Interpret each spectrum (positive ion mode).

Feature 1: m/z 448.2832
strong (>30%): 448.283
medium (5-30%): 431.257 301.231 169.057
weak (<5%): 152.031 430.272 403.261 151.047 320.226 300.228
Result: Composition C22H43NO6P+; not identified further. This ion alone may not settle the call. Elutes at 1.3 min. Collision energy 27.
Peaks:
403.261 C21H40O5P+
430.272 C22H41NO5P+
431.257 C22H40O6P+
448.283 precursor

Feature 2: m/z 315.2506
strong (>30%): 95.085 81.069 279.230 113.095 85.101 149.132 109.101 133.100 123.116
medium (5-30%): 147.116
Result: Ion C18H35O4+, likely [M+H]+ of C18H34O4; structure open. Elutes at 1.3 min. Collision energy 27.
Possible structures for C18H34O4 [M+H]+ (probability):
18-hydroxy-(9,10)-epoxy-octadecanoate, O=C(O)CCCCCCCC1OC1CCCCCCCCO 10%
not listed 90%
Peaks:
81.069 C6H9+
85.101 C6H13+
95.085 C7H11+
109.101 C8H13+
113.095 C7H13O+
123.116 C9H15+
133.100 C10H13+
147.116 C11H15+
149.132 C11H17+
279.230 C18H31O2+

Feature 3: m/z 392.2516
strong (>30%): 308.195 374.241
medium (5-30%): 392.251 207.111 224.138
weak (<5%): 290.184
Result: Ion C21H34N3O4+, likely [M+H]+ of C21H33N3O4; structure open. Likely class: Benzene and substituted derivatives. Elutes at 1.4 min. Collision energy 27.
Possible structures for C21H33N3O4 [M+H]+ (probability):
CC(C)(C)C(=O)Nc1cc(NC(=O)C(C)(C)C)c(O)c(NC(=O)C(C)(C)C)c1 (in silico) 4%
CC(C)CC(=O)Nc1cc(NC(=O)CC(C)C)c(O)c(NC(=O)CC(C)C)c1 (in silico) 4%
CCCCC(=O)Nc1cc(NC(=O)CCCC)c(O)c(NC(=O)CCCC)c1 (in silico) 3%
not listed 89%
Peaks:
207.111 C11H15N2O2+
224.138 C11H18N3O2+
308.195 C16H26N3O3+
374.241 C21H32N3O3+
392.251 precursor

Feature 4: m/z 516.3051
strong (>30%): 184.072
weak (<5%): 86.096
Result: Lipid LPC 18:4 (C26H46NO7P, [M+H]+); chains and positions are not fixed. Elutes at 1.4 min. Collision energy 27.
Peaks:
184.072 C5H15NO4P+

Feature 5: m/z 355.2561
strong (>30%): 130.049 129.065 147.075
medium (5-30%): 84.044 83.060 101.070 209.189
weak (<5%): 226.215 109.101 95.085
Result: Composition C19H35N2O4+; not identified further. Likely class: Carboxylic acids and derivatives. Elutes at 1.4 min. Collision energy 27.
Peaks:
83.060 C4H7N2+
84.044 C4H6NO+
95.085 C7H11+
101.070 C4H9N2O+
109.101 C8H13+
129.065 C5H9N2O2+
130.049 C5H8NO3+
147.075 C5H11N2O3+
209.189 C14H25O+
226.215 C14H28NO+

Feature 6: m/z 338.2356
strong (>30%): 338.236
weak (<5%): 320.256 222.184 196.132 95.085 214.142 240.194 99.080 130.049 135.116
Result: Unassigned. Elutes at 1.4 min. Collision energy 27.

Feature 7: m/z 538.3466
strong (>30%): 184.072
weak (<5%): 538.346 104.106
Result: Ion C26H53NO8P+, likely [M+H]+ of C26H52NO8P; structure open. Likely class: Glycerophospholipids. Elutes at 1.5 min. Collision energy 27.
Peaks:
184.072 C5H15NO4P+
538.346 precursor

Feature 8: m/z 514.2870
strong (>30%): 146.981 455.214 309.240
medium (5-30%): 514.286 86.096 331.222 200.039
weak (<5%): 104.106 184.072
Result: Lipid LPC 16:2 (C24H46NO7P, [M+Na]+); chains and positions are not fixed. Elutes at 1.5 min. Collision energy 27.
Peaks:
86.096 C5H12N+
146.981 C2H5NaO4P+
455.214 C21H37NaO7P+
514.286 precursor

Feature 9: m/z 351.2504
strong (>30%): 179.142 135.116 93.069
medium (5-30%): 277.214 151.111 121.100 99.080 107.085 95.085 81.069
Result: Composition C21H35O4+; not identified further. Elutes at 1.6 min. Collision energy 27.
Peaks:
81.069 C6H9+
93.069 C7H9+
95.085 C7H11+
99.080 C6H11O+
107.085 C8H11+
121.100 C9H13+
135.116 C10H15+
151.111 C10H15O+
179.142 C12H19O+
277.214 C18H29O2+

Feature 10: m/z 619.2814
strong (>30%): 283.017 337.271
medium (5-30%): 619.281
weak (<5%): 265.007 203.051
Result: Lipid LPI 18:2 (C27H49O12P, [M+Na]+); chains and positions are not fixed. Elutes at 1.6 min. Collision energy 27.
Peaks:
283.017 C6H13NaO9P+
619.281 precursor

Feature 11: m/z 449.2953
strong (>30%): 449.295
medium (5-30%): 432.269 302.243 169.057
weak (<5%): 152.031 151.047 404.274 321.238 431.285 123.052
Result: Ion C23H42N2NaO5+, likely [M+Na]+ of C23H42N2O5; structure open. Likely class: Carboxylic acids and derivatives. Elutes at 1.6 min. Collision energy 27.
Possible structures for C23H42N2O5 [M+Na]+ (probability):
CCCCCCCCCC(=O)CCCCCCCC(=O)NC(CCC(N)=O)C(=O)O (in silico) 4%
CCCCCCCC(=O)CCCCCCCCCC(=O)NC(CCC(N)=O)C(=O)O (in silico) 3%
CCCCCCCCC(=O)CCCCCCCCC(=O)NC(CCC(N)=O)C(=O)O (in silico) 3%
not listed 90%
Peaks:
123.052 C4H8N2NaO+
151.047 C5H8N2NaO2+
152.031 C5H7NNaO3+
169.057 C5H10N2NaO3+
404.274 C22H39NNaO4+
431.285 C23H40N2NaO4+
432.269 C23H39NNaO5+
449.295 precursor

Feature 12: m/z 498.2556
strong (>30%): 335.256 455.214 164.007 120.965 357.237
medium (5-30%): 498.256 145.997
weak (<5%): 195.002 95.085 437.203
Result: Ion C23H42NNaO7P+, likely [M+Na]+ of C23H42NO7P; structure open. Likely class: Glycerophospholipids. Elutes at 1.7 min. Collision energy 27.
Peaks:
145.997 C2H6NNaO3P+
164.007 C2H8NNaO4P+
195.002 C3H9NaO6P+
357.237 C21H34NaO3+
455.214 C21H37NaO7P+
498.256 precursor

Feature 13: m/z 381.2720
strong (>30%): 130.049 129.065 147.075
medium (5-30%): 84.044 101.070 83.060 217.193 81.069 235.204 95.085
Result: Composition C21H37N2O4+; not identified further. Likely class: Carboxylic acids and derivatives. Elutes at 1.7 min. Collision energy 27.
Peaks:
81.069 C6H9+
83.060 C4H7N2+
84.044 C4H6NO+
95.085 C7H11+
101.070 C4H9N2O+
129.065 C5H9N2O2+
130.049 C5H8NO3+
147.075 C5H11N2O3+
217.193 C16H25+
235.204 C16H27O+

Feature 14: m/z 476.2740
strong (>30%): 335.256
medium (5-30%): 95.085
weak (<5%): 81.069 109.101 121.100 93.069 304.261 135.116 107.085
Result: Composition C23H43NO7P+; not identified further. Likely class: Glycerophospholipids. Elutes at 1.8 min. Collision energy 27.
Peaks:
81.069 C6H9+
95.085 C7H11+
335.256 C21H35O3+

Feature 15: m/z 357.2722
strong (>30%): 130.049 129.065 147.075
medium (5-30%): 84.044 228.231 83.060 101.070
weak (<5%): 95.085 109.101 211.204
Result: Gln-C14:0, C19H36N2O4, [M+H]+, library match (level 2). SMILES O=C(N)CCC(NC(=O)CCCCCCCCCCCCC)C(=O)O Chain, branch and double-bond positions are not determined. Elutes at 1.8 min. Collision energy 27.
Peaks:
83.060 C4H7N2+
84.044 C4H6NO+
95.085 C7H11+
101.070 C4H9N2O+
109.101 C8H13+
129.065 C5H9N2O2+
130.049 C5H8NO3+
147.075 C5H11N2O3+
211.204 C14H27O+
228.231 C14H30NO+

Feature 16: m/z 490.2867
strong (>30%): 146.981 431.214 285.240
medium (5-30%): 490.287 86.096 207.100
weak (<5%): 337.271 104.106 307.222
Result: Lipid LPC 14:0 (C22H46NO7P, [M+Na]+); chains and positions are not fixed. Elutes at 1.8 min. Collision energy 27.
Peaks:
86.096 C5H12N+
104.106 C5H14NO+
146.981 C2H5NaO4P+
207.100 C12H15O3+
285.240 C17H33O3+
431.214 C19H37NaO7P+
490.287 precursor

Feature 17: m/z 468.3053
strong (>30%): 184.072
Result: Composition C22H47NO7P+; not identified further. Likely class: Glycerophospholipids. Elutes at 1.9 min. Collision energy 27.
Peaks:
184.072 C5H15NO4P+

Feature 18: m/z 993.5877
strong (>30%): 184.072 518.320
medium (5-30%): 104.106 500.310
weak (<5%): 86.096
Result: Unknown. Elutes at 1.9 min. Collision energy 27.

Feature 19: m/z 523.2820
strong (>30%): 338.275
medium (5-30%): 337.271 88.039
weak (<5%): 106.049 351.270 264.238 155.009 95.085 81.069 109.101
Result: Unassigned. Elutes at 1.9 min. Collision energy 27.

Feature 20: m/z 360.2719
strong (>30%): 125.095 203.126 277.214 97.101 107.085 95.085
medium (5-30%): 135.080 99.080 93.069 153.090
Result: Composition C19H38NO5+; not identified further. Elutes at 1.9 min. Collision energy 27.
Peaks:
93.069 C7H9+
95.085 C7H11+
97.101 C7H13+
99.080 C6H11O+
107.085 C8H11+
125.095 C8H13O+
135.080 C9H11O+
153.090 C9H13O2+
203.126 C10H19O4+
277.214 C18H29O2+

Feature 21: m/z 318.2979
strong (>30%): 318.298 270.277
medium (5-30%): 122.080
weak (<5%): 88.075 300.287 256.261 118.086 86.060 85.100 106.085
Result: Composition C18H40NO3+; not identified further. Elutes at 2.0 min. Collision energy 27.
Possible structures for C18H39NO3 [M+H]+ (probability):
N,N-bis(2-hydroxyethyl)tetradecan-1-amine oxide, CCCCCCCCCCCCCC[N+]([O-])(CCO)CCO 27%
not listed 73%
Peaks:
88.075 C4H10NO+
118.086 C5H12NO2+
122.080 C4H12NO3+
256.261 C16H34NO+
270.277 C17H36NO+
300.287 C18H38NO2+
318.298 precursor

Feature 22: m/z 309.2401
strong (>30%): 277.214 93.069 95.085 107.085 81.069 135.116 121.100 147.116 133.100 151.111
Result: Composition C19H33O3+; not identified further. Likely class: Fatty Acyls. Elutes at 2.0 min. Collision energy 27.
Peaks:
81.069 C6H9+
93.069 C7H9+
95.085 C7H11+
107.085 C8H11+
121.100 C9H13+
133.100 C10H13+
135.116 C10H15+
147.116 C11H15+
151.111 C10H15O+
277.214 C18H29O2+

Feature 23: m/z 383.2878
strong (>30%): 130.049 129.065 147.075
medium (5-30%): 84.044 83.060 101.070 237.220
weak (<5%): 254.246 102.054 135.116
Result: Lipid FA 16:1 amide of glutamine (C21H38N2O4, [M+H]+), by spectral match. Belongs to N-acyl amide. Elutes at 2.1 min. Collision energy 27.
Peaks:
83.060 C4H7N2+
84.044 C4H6NO+
101.070 C4H9N2O+
102.054 C4H8NO2+
129.065 C5H9N2O2+
130.049 C5H8NO3+
135.116 C10H15+
147.075 C5H11N2O3+
237.220 C16H29O+
254.246 C16H32NO+

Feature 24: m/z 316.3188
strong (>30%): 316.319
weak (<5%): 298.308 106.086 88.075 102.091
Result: Composition C19H42NO2+; not identified further. Elutes at 2.1 min. Collision energy 27.
Peaks:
298.308 C19H40NO+
316.319 precursor

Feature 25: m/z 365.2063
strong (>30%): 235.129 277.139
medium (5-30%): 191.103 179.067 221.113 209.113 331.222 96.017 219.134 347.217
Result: No annotation. Elutes at 2.1 min. Collision energy 27.

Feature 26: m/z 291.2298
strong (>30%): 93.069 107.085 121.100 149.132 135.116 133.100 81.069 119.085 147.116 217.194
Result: Composition C19H31O2+; not identified further. Elutes at 2.1 min. Collision energy 27.
Peaks:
81.069 C6H9+
93.069 C7H9+
107.085 C8H11+
119.085 C9H11+
121.100 C9H13+
133.100 C10H13+
135.116 C10H15+
147.116 C11H15+
149.132 C11H17+
217.194 C16H25+

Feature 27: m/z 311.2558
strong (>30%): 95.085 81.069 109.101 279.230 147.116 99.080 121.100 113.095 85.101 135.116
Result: Composition C19H35O3+; not identified further. May be an in-source fragment. Elutes at 2.1 min. Collision energy 27.
Peaks:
81.069 C6H9+
85.101 C6H13+
95.085 C7H11+
99.080 C6H11O+
109.101 C8H13+
113.095 C7H13O+
121.100 C9H13+
135.116 C10H15+
147.116 C11H15+
279.230 C18H31O2+

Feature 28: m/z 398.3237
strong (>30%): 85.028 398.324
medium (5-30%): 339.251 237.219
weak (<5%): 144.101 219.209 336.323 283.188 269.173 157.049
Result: Ion C23H44NO4+, likely [M]+ of C23H44NO4; structure open. Likely class: Fatty Acyls. Elutes at 2.2 min. Collision energy 27.
Peaks:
85.028 C4H5O2+
237.219 C16H29O+
339.251 C20H35O4+
398.324 precursor

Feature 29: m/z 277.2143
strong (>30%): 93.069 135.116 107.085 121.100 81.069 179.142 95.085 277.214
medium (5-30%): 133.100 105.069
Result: Composition C18H29O2+; not identified further. Elutes at 2.2 min. Collision energy 27.
Peaks:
81.069 C6H9+
93.069 C7H9+
95.085 C7H11+
105.069 C8H9+
107.085 C8H11+
121.100 C9H13+
133.100 C10H13+
135.116 C10H15+
179.142 C12H19O+
277.214 precursor

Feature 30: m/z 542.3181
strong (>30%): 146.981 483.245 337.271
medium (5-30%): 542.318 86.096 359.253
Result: Ion C26H50NNaO7P+, likely [M+Na]+ of C26H50NO7P; structure open. Likely class: Glycerophospholipids. Elutes at 2.2 min. Collision energy 27.
Peaks:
86.096 C5H12N+
146.981 C2H5NaO4P+
483.245 C23H41NaO7P+
542.318 precursor

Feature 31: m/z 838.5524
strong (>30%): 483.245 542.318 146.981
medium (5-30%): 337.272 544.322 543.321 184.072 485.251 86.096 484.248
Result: Not annotated. Elutes at 2.2 min. Collision energy 27.

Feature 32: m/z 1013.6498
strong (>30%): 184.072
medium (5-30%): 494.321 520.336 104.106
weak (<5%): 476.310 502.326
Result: Unknown. Elutes at 2.2 min. Collision energy 27.

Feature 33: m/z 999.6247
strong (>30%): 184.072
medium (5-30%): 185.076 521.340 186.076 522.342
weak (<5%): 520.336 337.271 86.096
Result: Not annotated. Elutes at 2.2 min. Collision energy 27.

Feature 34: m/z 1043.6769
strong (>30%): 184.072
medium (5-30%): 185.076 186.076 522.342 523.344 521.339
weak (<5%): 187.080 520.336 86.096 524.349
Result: No annotation. Elutes at 2.3 min. Collision energy 27.

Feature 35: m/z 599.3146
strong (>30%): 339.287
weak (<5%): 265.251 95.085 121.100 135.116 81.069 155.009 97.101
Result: Ion C27H52O12P+, likely [M+H]+ of C27H51O12P; structure open. Likely class: Glycerophospholipids. Elutes at 2.3 min. Collision energy 27.
Peaks:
339.287 C21H39O3+

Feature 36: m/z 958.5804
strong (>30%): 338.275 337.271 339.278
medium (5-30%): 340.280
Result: No confident match or formula. Elutes at 2.3 min. Collision energy 27.

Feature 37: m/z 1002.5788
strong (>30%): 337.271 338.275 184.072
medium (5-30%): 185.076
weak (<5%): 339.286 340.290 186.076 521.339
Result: Unknown. Elutes at 2.4 min. Collision energy 27.

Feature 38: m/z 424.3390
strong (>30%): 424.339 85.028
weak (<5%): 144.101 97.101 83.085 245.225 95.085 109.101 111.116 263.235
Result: Composition C25H46NO4+; not identified further. Likely class: Fatty Acyls. Elutes at 2.4 min. Collision energy 27.
Peaks:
83.085 C6H11+
85.028 C4H5O2+
97.101 C7H13+
144.101 C7H14NO2+
424.339 precursor

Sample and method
Organism or sample type: Helicoverpa armigera
Mass spectrometer: Thermo Fusion Tribrid Orbitrap
Material: whole larvae
Time: late response (48 h)
Medium: artificial diet
Method: positive mode
Treatment: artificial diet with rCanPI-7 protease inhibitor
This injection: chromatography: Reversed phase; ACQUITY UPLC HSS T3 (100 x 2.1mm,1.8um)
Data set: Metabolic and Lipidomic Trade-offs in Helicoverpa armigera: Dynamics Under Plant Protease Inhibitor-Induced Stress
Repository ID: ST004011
